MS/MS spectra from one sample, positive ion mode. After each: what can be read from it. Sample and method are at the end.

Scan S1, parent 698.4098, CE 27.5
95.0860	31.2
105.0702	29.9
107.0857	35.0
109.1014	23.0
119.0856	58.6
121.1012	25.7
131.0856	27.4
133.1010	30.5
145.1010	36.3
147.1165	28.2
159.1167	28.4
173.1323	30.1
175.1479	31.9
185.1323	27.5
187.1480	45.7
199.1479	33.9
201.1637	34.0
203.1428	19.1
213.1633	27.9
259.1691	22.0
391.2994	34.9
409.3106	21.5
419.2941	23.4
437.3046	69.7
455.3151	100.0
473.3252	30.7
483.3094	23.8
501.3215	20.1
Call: Assigned ions: 455.3151 C29H43O4+, 201.1637 C15H21+, 187.1480 C14H19+, 145.1010 C11H13+, 119.0856 C9H11+, 107.0857 C8H11+. C36H60NO12+; most likely C36H56O12 as [M+NH4]+. No structure assigned. Class: Prenol lipids.

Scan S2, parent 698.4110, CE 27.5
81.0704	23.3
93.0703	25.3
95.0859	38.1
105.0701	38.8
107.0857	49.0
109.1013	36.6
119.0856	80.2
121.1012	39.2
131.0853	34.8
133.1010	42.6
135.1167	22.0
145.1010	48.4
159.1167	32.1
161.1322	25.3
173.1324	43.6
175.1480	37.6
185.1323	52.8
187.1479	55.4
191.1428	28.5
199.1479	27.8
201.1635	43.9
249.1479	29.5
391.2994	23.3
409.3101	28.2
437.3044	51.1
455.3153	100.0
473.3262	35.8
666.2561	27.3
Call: Fragments: 455.3153 C29H43O4+, 187.1479 C14H19+, 185.1323 C14H17+, 145.1010 C11H13+, 119.0856 C9H11+, 107.0857 C8H11+. C36H60NO12+; most likely C36H56O12 as [M+NH4]+. No structure assigned. Class: Prenol lipids.

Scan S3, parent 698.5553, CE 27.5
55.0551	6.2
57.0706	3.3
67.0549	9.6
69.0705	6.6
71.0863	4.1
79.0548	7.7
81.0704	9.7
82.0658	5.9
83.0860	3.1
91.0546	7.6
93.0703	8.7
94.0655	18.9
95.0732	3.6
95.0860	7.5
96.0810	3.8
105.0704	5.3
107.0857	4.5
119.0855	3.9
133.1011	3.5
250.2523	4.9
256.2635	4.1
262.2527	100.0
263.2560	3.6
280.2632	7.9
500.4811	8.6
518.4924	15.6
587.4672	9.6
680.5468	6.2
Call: Fragment formulas: 587.4672 C37H63O5+, 518.4924 C34H64NO2+, 262.2527 C18H32N+, 94.0655 C6H8N+, 81.0704 C6H9+, 67.0549 C5H7+. C40H76NO8+; most likely C40H75NO8 as [M+H]+. No structure assigned. Class: Sphingolipids.

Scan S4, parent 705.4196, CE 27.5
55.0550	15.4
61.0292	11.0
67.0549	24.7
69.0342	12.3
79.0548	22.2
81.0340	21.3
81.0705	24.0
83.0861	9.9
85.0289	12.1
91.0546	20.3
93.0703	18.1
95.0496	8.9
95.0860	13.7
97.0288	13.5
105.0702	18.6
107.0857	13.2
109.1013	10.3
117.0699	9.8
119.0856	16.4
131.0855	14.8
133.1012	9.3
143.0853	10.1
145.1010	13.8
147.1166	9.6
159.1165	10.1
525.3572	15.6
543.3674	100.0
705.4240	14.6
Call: Assigned ions: 543.3674 C33H51O6+, 91.0546 C7H7+, 81.0705 C6H9+, 81.0340 C5H5O+, 79.0548 C6H7+, 67.0549 C5H7+. Ion formula C39H61O11+; adduct and structure open.

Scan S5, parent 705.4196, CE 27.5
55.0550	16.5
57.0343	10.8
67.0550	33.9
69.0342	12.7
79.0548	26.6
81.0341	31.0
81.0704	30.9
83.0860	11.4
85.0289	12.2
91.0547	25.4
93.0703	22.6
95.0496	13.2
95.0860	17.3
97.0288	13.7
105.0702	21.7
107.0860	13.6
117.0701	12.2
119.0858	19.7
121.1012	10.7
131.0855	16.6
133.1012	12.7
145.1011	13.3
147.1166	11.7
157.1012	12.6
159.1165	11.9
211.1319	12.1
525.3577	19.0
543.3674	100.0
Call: Ion formula C39H61O11+; adduct and structure open.

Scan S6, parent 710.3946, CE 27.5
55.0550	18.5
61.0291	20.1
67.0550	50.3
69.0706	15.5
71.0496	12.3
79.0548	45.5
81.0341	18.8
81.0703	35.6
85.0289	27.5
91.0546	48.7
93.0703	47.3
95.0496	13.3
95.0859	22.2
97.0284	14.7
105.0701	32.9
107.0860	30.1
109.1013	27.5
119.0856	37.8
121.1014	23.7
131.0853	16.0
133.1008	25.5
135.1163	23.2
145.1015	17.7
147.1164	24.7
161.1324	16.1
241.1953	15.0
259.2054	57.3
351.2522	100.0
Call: Fragment formulas: 351.2522 C21H35O4+, 259.2054 C18H27O+, 91.0546 C7H7+, 67.0550 C5H7+. C33H60NO15+; most likely C33H56O15 as [M+NH4]+. No structure assigned.

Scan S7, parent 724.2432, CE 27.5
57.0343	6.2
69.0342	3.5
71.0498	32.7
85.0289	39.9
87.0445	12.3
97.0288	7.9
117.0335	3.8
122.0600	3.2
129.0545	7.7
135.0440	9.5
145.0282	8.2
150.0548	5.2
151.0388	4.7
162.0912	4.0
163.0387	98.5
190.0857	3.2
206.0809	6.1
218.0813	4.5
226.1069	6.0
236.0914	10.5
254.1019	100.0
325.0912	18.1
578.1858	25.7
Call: Fragments: 578.1858 C27H32NO13+, 325.0912 C15H17O8+, 254.1019 C12H16NO5+, 163.0387 C9H7O3+, 85.0289 C4H5O2+, 71.0498 C4H7O+. Ion formula C33H42NO17+; adduct and structure open.

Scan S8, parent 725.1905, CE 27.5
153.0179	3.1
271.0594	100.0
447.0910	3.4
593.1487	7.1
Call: Peaks explained: 593.1487 C27H29O15+, 271.0594 C15H11O5+. Ion C32H37O19+; neutral C32H36O19, RDBE 15; structure open.

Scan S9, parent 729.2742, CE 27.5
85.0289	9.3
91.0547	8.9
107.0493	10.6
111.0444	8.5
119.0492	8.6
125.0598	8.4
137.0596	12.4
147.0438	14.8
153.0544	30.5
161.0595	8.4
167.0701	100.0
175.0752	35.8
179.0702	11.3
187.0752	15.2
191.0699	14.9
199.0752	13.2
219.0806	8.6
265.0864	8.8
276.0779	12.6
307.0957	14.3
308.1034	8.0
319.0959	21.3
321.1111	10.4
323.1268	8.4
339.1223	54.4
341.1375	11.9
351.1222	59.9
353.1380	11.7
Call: Fragment formulas: 351.1222 C21H19O5+, 339.1223 C20H19O5+, 167.0701 C9H11O3+. Ion formula C37H45O15+; adduct and structure open.

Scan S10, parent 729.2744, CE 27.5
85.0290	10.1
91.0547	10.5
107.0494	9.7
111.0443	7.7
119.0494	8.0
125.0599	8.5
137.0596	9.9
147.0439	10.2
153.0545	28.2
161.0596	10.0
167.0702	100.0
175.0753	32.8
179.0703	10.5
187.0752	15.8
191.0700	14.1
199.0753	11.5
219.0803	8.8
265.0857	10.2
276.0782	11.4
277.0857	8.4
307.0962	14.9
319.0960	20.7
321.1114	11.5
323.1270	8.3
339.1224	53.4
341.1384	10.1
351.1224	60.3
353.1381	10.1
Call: Fragments: 351.1224 C21H19O5+, 339.1224 C20H19O5+, 167.0702 C9H11O3+. Ion formula C37H45O15+; adduct and structure open.

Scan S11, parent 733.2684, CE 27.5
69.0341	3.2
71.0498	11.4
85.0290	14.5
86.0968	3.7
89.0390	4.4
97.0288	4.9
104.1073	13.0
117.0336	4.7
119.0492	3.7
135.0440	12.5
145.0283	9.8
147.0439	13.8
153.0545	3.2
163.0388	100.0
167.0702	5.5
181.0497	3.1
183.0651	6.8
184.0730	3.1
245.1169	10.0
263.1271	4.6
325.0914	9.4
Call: Main product ions: 163.0388 C9H7O3+, 147.0439 C9H7O2+, 85.0290 C4H5O2+. Ion formula C36H45O16+; adduct and structure open.

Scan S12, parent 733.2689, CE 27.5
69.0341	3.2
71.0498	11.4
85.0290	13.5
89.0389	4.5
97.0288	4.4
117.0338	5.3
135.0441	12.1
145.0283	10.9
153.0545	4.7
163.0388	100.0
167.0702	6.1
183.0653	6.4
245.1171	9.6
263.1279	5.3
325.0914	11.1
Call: Fragments: 325.0914 C15H17O8+, 163.0388 C9H7O3+, 145.0283 C9H5O2+, 135.0441 C8H7O2+, 85.0290 C4H5O2+, 71.0498 C4H7O+. Ion formula C36H45O16+; adduct and structure open.

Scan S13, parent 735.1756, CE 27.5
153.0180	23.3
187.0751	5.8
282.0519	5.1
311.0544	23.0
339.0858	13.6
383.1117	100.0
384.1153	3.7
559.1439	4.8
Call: Fragment formulas: 383.1117 C21H19O7+, 153.0180 C7H5O4+. C33H35O19+ fits the precursor and fragments; [M+H]+ of C33H34O19. Structure not assigned.

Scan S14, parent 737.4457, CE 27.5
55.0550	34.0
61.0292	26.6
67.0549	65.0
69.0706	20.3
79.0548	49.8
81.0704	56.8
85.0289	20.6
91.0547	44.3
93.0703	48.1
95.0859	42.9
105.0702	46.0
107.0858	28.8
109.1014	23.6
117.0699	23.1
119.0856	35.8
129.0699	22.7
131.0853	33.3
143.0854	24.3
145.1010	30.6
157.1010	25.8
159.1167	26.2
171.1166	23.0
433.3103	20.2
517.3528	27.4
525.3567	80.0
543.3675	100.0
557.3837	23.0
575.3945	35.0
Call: Main product ions: 543.3675 C33H51O6+, 525.3567 C33H49O5+, 81.0704 C6H9+, 67.0549 C5H7+. Ion formula C40H65O12+; adduct and structure open.

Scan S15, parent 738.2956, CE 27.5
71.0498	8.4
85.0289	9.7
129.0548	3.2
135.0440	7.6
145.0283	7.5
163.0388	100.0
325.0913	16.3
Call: Main product ions: 325.0913 C15H17O8+, 163.0388 C9H7O3+. C35H48NO16+; most likely C35H44O16 as [M+NH4]+. No structure assigned.

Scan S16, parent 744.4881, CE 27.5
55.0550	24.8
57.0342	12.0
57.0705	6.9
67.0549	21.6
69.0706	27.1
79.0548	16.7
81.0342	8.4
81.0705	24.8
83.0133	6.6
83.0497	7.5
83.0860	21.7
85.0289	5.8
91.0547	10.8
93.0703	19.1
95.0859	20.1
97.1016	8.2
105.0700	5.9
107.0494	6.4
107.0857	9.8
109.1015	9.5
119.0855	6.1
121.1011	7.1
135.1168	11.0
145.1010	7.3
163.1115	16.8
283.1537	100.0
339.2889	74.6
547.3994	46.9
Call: Fragments: 547.3994 C33H55O6+, 339.2889 C21H39O3+, 283.1537 C15H23O5+. C39H70NO12+; most likely C39H66O12 as [M+NH4]+. No structure assigned.

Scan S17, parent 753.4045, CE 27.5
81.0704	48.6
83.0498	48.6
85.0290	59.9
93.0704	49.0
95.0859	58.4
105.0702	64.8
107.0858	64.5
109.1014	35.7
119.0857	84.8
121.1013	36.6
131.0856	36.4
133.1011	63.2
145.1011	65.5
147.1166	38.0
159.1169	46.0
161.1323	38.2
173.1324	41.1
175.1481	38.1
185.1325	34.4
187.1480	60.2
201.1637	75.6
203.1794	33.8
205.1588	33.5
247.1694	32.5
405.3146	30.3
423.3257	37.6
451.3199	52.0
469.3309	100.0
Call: Peaks explained: 469.3309 C30H45O4+, 201.1637 C15H21+, 119.0857 C9H11+. C39H61O14+; most likely C39H60O14 as [M+H]+. No structure assigned.

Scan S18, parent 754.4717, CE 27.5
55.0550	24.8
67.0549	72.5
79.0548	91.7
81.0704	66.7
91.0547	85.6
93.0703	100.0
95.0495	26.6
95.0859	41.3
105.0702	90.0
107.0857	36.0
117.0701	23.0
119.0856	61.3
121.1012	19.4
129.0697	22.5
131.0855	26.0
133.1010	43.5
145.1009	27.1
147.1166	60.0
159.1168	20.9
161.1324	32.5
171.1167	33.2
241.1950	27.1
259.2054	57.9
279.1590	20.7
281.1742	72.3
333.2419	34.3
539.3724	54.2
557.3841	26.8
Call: Main product ions: 105.0702 C8H9+, 93.0703 C7H9+, 91.0547 C7H7+, 81.0704 C6H9+, 79.0548 C6H7+, 67.0549 C5H7+. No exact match. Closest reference: Suavissimoside R1, CC1CCC2(C(=O)OC3OC(CO)C(O)C(O)C3O)CCC3(C)C(=CCC4C5(C)CC(O)C(O)C(C)(C(=O)O)C5CCC43C)C2C1(C)O ([M+NH4]+ 698.4110), shifted by +56.0626 (+C4H8). Formula C40H64O12, [M+NH4]+. The link is tentative.

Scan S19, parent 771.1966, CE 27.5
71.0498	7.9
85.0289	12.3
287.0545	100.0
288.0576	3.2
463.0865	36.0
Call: C33H39O21+; most likely C33H38O21 as [M+H]+. No structure assigned. Class: Flavonoids.

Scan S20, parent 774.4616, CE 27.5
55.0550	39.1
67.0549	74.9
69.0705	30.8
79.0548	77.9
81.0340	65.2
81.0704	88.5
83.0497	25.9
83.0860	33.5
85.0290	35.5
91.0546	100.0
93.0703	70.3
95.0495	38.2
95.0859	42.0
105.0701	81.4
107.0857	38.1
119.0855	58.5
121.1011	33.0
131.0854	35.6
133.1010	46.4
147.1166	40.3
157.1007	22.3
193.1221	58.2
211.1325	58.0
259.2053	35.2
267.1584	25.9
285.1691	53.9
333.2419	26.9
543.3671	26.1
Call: Fragment formulas: 105.0701 C8H9+, 91.0546 C7H7+, 81.0704 C6H9+, 79.0548 C6H7+. C39H68NO14+; most likely C39H64O14 as [M+NH4]+. No structure assigned.

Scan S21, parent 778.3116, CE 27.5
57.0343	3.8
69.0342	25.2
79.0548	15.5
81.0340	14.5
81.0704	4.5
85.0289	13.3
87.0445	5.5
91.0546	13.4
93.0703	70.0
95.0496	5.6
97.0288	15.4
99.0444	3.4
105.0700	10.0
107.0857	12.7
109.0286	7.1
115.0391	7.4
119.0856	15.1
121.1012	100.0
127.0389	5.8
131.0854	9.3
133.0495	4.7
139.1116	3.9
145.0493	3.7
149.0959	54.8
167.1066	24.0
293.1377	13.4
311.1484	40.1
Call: Fragment formulas: 311.1484 C16H23O6+, 149.0959 C10H13O+, 121.1012 C9H13+, 93.0703 C7H9+. C34H52NO19+; most likely C34H48O19 as [M+NH4]+. No structure assigned.

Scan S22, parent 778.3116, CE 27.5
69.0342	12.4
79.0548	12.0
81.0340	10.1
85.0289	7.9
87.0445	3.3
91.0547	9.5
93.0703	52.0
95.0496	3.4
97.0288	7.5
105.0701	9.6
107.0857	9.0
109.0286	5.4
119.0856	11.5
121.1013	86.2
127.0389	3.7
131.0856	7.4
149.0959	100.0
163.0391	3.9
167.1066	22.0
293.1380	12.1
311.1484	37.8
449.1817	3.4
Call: Fragments: 311.1484 C16H23O6+, 149.0959 C10H13O+, 121.1013 C9H13+, 93.0703 C7H9+. C34H52NO19+; most likely C34H48O19 as [M+NH4]+. No structure assigned.

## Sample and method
Organism listed for the study: Catalpa ovata
Mass spectrometer: Q Exactive
Project: Reference metabolome of Catalpa ovata, several tissues, redundant spectra removed
